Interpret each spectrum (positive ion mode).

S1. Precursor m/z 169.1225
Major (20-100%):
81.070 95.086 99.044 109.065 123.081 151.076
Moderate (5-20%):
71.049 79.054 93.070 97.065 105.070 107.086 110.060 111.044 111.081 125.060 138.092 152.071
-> C10H17O2+; most likely C10H16O2 as [M+H]+. No structure assigned. Estimated probability 0.92. tR 140 s.
Peak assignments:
  71.049 C4H7O+
  79.054 C6H7+
  81.070 C6H9+
  93.070 C7H9+
  95.086 C7H11+
  97.065 C6H9O+
  99.044 C5H7O2+
  105.070 C8H9+
  107.086 C8H11+
  109.065 C7H9O+
  111.044 C6H7O2+
  111.081 C7H11O+
  123.081 C8H11O+
  125.060 C7H9O2+

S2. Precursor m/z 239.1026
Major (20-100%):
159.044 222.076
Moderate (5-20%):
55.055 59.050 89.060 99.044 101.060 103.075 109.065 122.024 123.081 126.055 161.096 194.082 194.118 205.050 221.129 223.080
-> Composition C11H15N2O4+; not identified further. Estimated probability 0.98. tR 144 s.
Peak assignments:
  55.055 C4H7+
  59.050 C3H7O+
  89.060 C4H9O2+
  99.044 C5H7O2+
  101.060 C5H9O2+
  103.075 C5H11O2+
  109.065 C7H9O+
  122.024 C6H4NO2+
  123.081 C8H11O+
  126.055 C6H8NO2+
  159.044 C10H7O2+
  194.082 C10H12NO3+
  222.076 C11H12NO4+

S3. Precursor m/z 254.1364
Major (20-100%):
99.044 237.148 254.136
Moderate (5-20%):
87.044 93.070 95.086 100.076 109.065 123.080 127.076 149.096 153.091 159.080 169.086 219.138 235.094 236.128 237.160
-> Composition C11H21NNaO4+; not identified further. This ion alone may not settle the call. Estimated probability 0.93. tR 153 s.
Peak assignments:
  87.044 C4H7O2+
  93.070 C7H9+
  95.086 C7H11+
  99.044 C5H7O2+
  100.076 C5H10NO+
  109.065 C7H9O+
  123.080 C8H11O+
  127.076 C7H11O2+
  149.096 C10H13O+
  153.091 C9H13O2+
  159.080 C11H11O+
  169.086 C9H13O3+
  254.136 precursor

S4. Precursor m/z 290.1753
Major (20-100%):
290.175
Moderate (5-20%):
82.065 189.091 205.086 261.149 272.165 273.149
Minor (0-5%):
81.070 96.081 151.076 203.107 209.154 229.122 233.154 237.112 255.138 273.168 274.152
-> Level 3: C17H23NO3 | [M+H]+ | COc1cc2c(cc1OC)C(=O)C(CC1CCNCC1)C2 or isomer. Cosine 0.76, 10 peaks. tR 161 s.
Peak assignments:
  82.065 C5H8N+
  96.081 C6H10N+
  151.076 C9H11O2+
  189.091 C12H13O2+
  205.086 C12H13O3+
  229.122 C15H17O2+
  255.138 C17H19O2+
  261.149 C16H21O3+
  272.165 C17H22NO2+
  273.149 C17H21O3+
  290.175 precursor

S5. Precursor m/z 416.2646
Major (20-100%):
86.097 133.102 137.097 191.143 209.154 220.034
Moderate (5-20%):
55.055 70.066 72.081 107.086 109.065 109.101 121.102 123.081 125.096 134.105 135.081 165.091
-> Composition C21H38NO7+; not identified further. Estimated probability 0.97. tR 176 s.
Peak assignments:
  55.055 C4H7+
  107.086 C8H11+
  109.065 C7H9O+
  109.101 C8H13+
  121.102 C9H13+
  123.081 C8H11O+
  125.096 C8H13O+
  133.102 C10H13+
  135.081 C9H11O+
  137.097 C9H13O+
  165.091 C10H13O2+
  191.143 C13H19O+
  209.154 C13H21O2+

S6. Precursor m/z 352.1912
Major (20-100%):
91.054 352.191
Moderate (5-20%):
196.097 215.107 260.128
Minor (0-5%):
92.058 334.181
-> Composition C22H26NO3+; not identified further. Likely class: Piperidines. Estimated probability 1.00. tR 177 s.
Peak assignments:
  91.054 C7H7+
  196.097 C10H14NO3+
  215.107 C14H15O2+
  260.128 C15H18NO3+
  334.181 C22H24NO2+
  352.191 precursor

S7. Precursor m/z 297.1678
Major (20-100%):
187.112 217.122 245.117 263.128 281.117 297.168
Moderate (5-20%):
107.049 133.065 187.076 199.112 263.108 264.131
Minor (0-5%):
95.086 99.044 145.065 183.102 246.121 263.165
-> Unassigned. tR 183 s.

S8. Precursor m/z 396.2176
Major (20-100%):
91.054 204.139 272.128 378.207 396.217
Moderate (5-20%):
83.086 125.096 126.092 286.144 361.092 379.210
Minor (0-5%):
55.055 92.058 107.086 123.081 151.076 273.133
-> Composition C24H30NO4+; not identified further. Estimated probability 1.00. tR 184 s.
Peak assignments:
  55.055 C4H7+
  83.086 C6H11+
  91.054 C7H7+
  107.086 C8H11+
  123.081 C8H11O+
  125.096 C8H13O+
  126.092 C7H12NO+
  151.076 C9H11O2+
  204.139 C13H18NO+
  272.128 C16H18NO3+
  286.144 C17H20NO3+
  378.207 C24H28NO3+
  396.217 precursor

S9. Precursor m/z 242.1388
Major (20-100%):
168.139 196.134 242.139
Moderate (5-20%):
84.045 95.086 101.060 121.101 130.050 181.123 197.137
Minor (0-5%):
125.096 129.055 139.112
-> C12H20NO4+; most likely C12H19NO4 as [M+H]+. No structure assigned. Estimated probability 0.77. tR 194 s.
Peak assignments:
  84.045 C4H6NO+
  95.086 C7H11+
  101.060 C5H9O2+
  121.101 C9H13+
  125.096 C8H13O+
  129.055 C6H9O3+
  130.050 C5H8NO3+
  139.112 C9H15O+
  168.139 C10H18NO+
  181.123 C11H17O2+
  196.134 C11H18NO2+
  242.139 precursor
Structure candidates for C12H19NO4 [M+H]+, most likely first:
  7% CCC(C)(C)C(=O)C(=O)N1CCCC1C(=O)O
  4% CCCCCCC(=O)N1C(=O)CCC1C(=O)O (in silico)
  89% none of these

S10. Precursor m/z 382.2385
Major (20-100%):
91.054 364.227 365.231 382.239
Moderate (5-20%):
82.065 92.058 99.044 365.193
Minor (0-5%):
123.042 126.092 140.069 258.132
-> C24H32NO3+; most likely C24H31NO3 as [M+H]+. No structure assigned. Likely class: Piperidines. Estimated probability 0.87. tR 195 s.
Peak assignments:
  82.065 C5H8N+
  91.054 C7H7+
  99.044 C5H7O2+
  126.092 C7H12NO+
  364.227 C24H30NO2+
  382.239 precursor
Structure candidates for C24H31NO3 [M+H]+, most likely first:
  40% COc1cc2c(cc1OC)C(O)C(CC1CCN(Cc3ccccc3)CC1)C2
  60% none of these

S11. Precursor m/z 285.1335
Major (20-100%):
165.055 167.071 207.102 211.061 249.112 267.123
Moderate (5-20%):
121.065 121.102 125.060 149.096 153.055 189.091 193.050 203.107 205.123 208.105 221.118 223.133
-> C14H21O6+; most likely C14H20O6 as [M+H]+. No structure assigned. Estimated probability 0.96. tR 197 s.
Peak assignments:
  121.065 C8H9O+
  121.102 C9H13+
  125.060 C7H9O2+
  149.096 C10H13O+
  153.055 C8H9O3+
  165.055 C9H9O3+
  167.071 C9H11O3+
  189.091 C12H13O2+
  203.107 C13H15O2+
  205.123 C13H17O2+
  207.102 C12H15O3+
  211.061 C10H11O5+
  221.118 C13H17O3+
  223.133 C13H19O3+
  249.112 C14H17O4+
  267.123 C14H19O5+
Structure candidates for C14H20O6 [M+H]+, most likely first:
  21% Cc1c(CCCC(C)O)oc(CCC(=O)O)c1C(=O)O
  79% none of these

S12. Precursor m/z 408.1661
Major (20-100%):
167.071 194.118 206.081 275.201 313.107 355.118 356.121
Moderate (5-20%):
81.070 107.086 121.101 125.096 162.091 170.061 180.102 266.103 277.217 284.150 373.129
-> Composition C20H26NO8+; not identified further. Estimated probability 0.92. tR 198 s.
Peak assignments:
  81.070 C6H9+
  107.086 C8H11+
  121.101 C9H13+
  125.096 C8H13O+
  162.091 C10H12NO+
  167.071 C9H11O3+
  170.061 C11H8NO+
  180.102 C10H14NO2+
  194.118 C11H16NO2+
  206.081 C11H12NO3+
  266.103 C13H16NO5+
  284.150 C14H22NO5+
  313.107 C18H17O5+
  355.118 C20H19O6+
  373.129 C20H21O7+

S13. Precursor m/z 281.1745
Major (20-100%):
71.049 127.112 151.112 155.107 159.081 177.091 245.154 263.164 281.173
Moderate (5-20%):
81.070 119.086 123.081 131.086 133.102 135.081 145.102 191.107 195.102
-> No annotation. tR 215 s.

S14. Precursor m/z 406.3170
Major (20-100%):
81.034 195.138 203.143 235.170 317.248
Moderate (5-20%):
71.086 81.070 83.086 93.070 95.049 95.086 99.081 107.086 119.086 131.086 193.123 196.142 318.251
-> C21H44NO6+; most likely C21H40O6 as [M+NH4]+. No structure assigned. Estimated probability 0.92. tR 217 s.
Peak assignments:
  71.086 C5H11+
  81.034 C5H5O+
  81.070 C6H9+
  83.086 C6H11+
  93.070 C7H9+
  95.049 C6H7O+
  95.086 C7H11+
  99.081 C6H11O+
  107.086 C8H11+
  119.086 C9H11+
  131.086 C10H11+
  193.123 C12H17O2+
  195.138 C12H19O2+
  203.143 C14H19O+
  317.248 C21H33O2+

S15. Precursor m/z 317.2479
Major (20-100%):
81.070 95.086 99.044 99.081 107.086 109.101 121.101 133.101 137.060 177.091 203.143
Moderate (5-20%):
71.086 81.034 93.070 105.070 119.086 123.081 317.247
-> Composition C21H33O2+; not identified further. Estimated probability 0.99. tR 218 s.
Peak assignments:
  71.086 C5H11+
  81.034 C5H5O+
  81.070 C6H9+
  93.070 C7H9+
  95.086 C7H11+
  99.044 C5H7O2+
  99.081 C6H11O+
  105.070 C8H9+
  107.086 C8H11+
  109.101 C8H13+
  119.086 C9H11+
  121.101 C9H13+
  123.081 C8H11O+
  133.101 C10H13+
  137.060 C8H9O2+
  177.091 C11H13O2+
  203.143 C14H19O+
  317.247 precursor

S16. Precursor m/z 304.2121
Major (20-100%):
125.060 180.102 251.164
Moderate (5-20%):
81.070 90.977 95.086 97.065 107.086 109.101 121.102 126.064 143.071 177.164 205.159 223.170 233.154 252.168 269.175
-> C15H30NO5+; most likely C15H26O5 as [M+NH4]+. No structure assigned. Estimated probability 0.98. tR 226 s.
Peak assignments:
  81.070 C6H9+
  95.086 C7H11+
  97.065 C6H9O+
  107.086 C8H11+
  109.101 C8H13+
  121.102 C9H13+
  125.060 C7H9O2+
  143.071 C7H11O3+
  177.164 C13H21+
  205.159 C14H21O+
  223.170 C14H23O2+
  233.154 C15H21O2+
  251.164 C15H23O3+
  269.175 C15H25O4+
Structure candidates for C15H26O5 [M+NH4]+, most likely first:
  11% 7-oxopentadecanedioic acid, O=C(O)CCCCCCCC(=O)CCCCCC(=O)O
  89% none of these

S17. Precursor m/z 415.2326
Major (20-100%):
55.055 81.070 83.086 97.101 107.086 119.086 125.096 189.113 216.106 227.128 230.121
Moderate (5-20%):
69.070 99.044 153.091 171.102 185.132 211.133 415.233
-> Composition C21H35O8+; not identified further. Estimated probability 0.94. tR 244 s.
Peak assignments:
  55.055 C4H7+
  69.070 C5H9+
  81.070 C6H9+
  83.086 C6H11+
  97.101 C7H13+
  99.044 C5H7O2+
  107.086 C8H11+
  119.086 C9H11+
  125.096 C8H13O+
  153.091 C9H13O2+
  171.102 C9H15O3+
  185.132 C14H17+
  189.113 C9H17O4+
  211.133 C12H19O3+
  227.128 C12H19O4+
  415.233 precursor

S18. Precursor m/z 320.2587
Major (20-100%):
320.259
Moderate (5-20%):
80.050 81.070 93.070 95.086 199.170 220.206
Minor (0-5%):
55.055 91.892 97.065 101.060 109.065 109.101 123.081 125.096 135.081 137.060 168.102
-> Composition C20H34NO2+; not identified further. Estimated probability 0.99. tR 247 s.
Peak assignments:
  55.055 C4H7+
  80.050 C5H6N+
  81.070 C6H9+
  93.070 C7H9+
  95.086 C7H11+
  97.065 C6H9O+
  101.060 C5H9O2+
  109.065 C7H9O+
  109.101 C8H13+
  123.081 C8H11O+
  125.096 C8H13O+
  135.081 C9H11O+
  137.060 C8H9O2+
  168.102 C9H14NO2+
  199.170 C12H23O2+
  220.206 C15H26N+
  320.259 precursor
Structure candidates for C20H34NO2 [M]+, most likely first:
  16% 15-pyridin-1-ium-1-ylpentadecanoic acid, O=C(O)CCCCCCCCCCCCCC[n+]1ccccc1
  84% none of these

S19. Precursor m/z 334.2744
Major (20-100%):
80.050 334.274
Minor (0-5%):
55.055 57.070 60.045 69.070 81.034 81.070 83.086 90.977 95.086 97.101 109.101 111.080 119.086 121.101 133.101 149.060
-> C21H36NO2+; most likely C21H36NO2 as [M]+. No structure assigned. Estimated probability 0.81. tR 259 s.
Peak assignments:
  55.055 C4H7+
  57.070 C4H9+
  60.045 C2H6NO+
  69.070 C5H9+
  80.050 C5H6N+
  81.034 C5H5O+
  81.070 C6H9+
  83.086 C6H11+
  95.086 C7H11+
  97.101 C7H13+
  109.101 C8H13+
  111.080 C7H11O+
  119.086 C9H11+
  121.101 C9H13+
  133.101 C10H13+
  149.060 C9H9O2+
  334.274 precursor
Structure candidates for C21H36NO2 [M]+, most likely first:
  31% 16-pyridin-1-ium-1-ylhexadecanoic acid, O=C(O)CCCCCCCCCCCCCCC[n+]1ccccc1
  69% none of these

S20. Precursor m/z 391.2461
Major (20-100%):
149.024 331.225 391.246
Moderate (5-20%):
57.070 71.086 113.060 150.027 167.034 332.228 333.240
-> C21H36NaO5+; most likely C21H36O5 as [M+Na]+. No structure assigned. Estimated probability 0.91. tR 263 s.
Peak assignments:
  57.070 C4H9+
  71.086 C5H11+
  113.060 C6H9O2+
  149.024 C8H5O3+
  167.034 C8H7O4+
  331.225 C19H32NaO3+
  333.240 C19H34NaO3+
  391.246 precursor
Structure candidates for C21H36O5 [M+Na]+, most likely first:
  10% 1,2r-diacetoxy-4r-hydroxy-n-heptadeca-16-yne, C#CCCCCCCCCCCCC(O)CC(COC(C)=O)OC(C)=O
  10% [(2R,4R)-2-acetyloxy-1-hydroxyheptadec-16-yn-4-yl] acetate, C#CCCCCCCCCCCCC(CC(CO)OC(C)=O)OC(C)=O
  4% 1,4r-diacetoxy-2r-hydroxy-n-heptadec-16-yne, C#CCCCCCCCCCCCC(CC(O)COC(C)=O)OC(C)=O
  76% none of these

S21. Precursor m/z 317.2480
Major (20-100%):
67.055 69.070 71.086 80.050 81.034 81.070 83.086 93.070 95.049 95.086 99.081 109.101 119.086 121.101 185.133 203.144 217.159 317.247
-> Composition C21H33O2+; not identified further. Estimated probability 0.99. tR 268 s.
Peak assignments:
  67.055 C5H7+
  69.070 C5H9+
  71.086 C5H11+
  81.034 C5H5O+
  81.070 C6H9+
  83.086 C6H11+
  93.070 C7H9+
  95.049 C6H7O+
  95.086 C7H11+
  99.081 C6H11O+
  109.101 C8H13+
  119.086 C9H11+
  121.101 C9H13+
  185.133 C14H17+
  203.144 C14H19O+
  217.159 C15H21O+
  317.247 precursor

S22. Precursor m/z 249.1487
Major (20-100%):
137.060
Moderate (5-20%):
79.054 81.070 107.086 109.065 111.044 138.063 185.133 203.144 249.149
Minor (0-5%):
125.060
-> Composition C15H21O3+; not identified further. Estimated probability 1.00. tR 269 s.
Peak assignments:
  79.054 C6H7+
  81.070 C6H9+
  107.086 C8H11+
  109.065 C7H9O+
  111.044 C6H7O2+
  125.060 C7H9O2+
  137.060 C8H9O2+
  185.133 C14H17+
  203.144 C14H19O+
  249.149 precursor

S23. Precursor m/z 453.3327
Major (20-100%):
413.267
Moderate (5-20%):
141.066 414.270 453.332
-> Not annotated. tR 281 s.

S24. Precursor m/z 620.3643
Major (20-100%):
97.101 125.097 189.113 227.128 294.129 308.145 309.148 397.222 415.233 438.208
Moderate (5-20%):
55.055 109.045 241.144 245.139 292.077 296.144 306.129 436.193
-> Composition C30H54NO12+; not identified further. Estimated probability 0.99. tR 289 s.
Peak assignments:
  55.055 C4H7+
  97.101 C7H13+
  125.097 C8H13O+
  189.113 C9H17O4+
  227.128 C12H19O4+
  241.144 C13H21O4+
  245.139 C12H21O5+
  294.129 C22H16N+
  296.144 C22H18N+
  306.129 C23H16N+
  308.145 C23H18N+
  397.222 C21H33O7+
  415.233 C21H35O8+
  436.193 C19H32O11+•

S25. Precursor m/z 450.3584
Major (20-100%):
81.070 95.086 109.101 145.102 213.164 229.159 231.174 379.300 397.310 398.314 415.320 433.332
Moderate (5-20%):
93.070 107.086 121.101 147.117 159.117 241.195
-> Composition C27H48NO4+; not identified further. Likely class: Steroids and steroid derivatives. Estimated probability 1.00. tR 289 s.
Peak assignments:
  81.070 C6H9+
  93.070 C7H9+
  95.086 C7H11+
  107.086 C8H11+
  109.101 C8H13+
  121.101 C9H13+
  145.102 C11H13+
  147.117 C11H15+
  159.117 C12H15+
  213.164 C16H21+
  229.159 C16H21O+
  231.174 C16H23O+
  241.195 C18H25+
  379.300 C27H39O+
  397.310 C27H41O2+
  415.320 C27H43O3+
  433.332 C27H45O4+

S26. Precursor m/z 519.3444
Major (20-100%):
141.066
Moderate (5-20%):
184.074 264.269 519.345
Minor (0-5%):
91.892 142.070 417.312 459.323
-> Not annotated. tR 291 s.

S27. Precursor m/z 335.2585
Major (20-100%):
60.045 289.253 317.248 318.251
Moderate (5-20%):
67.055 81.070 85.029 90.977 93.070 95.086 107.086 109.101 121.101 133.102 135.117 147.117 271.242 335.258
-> Composition C21H35O3+; not identified further. Estimated probability 0.99. tR 295 s.
Peak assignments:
  67.055 C5H7+
  81.070 C6H9+
  85.029 C4H5O2+
  93.070 C7H9+
  95.086 C7H11+
  107.086 C8H11+
  109.101 C8H13+
  121.101 C9H13+
  133.102 C10H13+
  135.117 C10H15+
  147.117 C11H15+
  271.242 C20H31+
  289.253 C20H33O+
  317.248 C21H33O2+
  335.258 precursor

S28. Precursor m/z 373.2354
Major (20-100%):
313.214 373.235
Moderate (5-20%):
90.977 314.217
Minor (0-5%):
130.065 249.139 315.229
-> C21H34NaO4+; most likely C21H34O4 as [M+Na]+. No structure assigned. Estimated probability 0.98. tR 296 s.
Peak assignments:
  313.214 C19H30NaO2+
  315.229 C19H32NaO2+
  373.235 precursor

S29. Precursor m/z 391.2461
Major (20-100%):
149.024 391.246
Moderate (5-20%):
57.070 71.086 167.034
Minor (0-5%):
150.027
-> C21H36NaO5+; most likely C21H36O5 as [M+Na]+. No structure assigned. Likely class: Fatty Acyls. This ion alone may not settle the call. Estimated probability 0.91. tR 307 s.
Peak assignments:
  57.070 C4H9+
  71.086 C5H11+
  149.024 C8H5O3+
  167.034 C8H7O4+
  391.246 precursor

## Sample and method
Sample origin: Homo sapiens
Acquired on: Q Exactive
Study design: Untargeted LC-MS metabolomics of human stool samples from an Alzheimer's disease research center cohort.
Material: stool
Title: U19 Stanford ADRC Samples
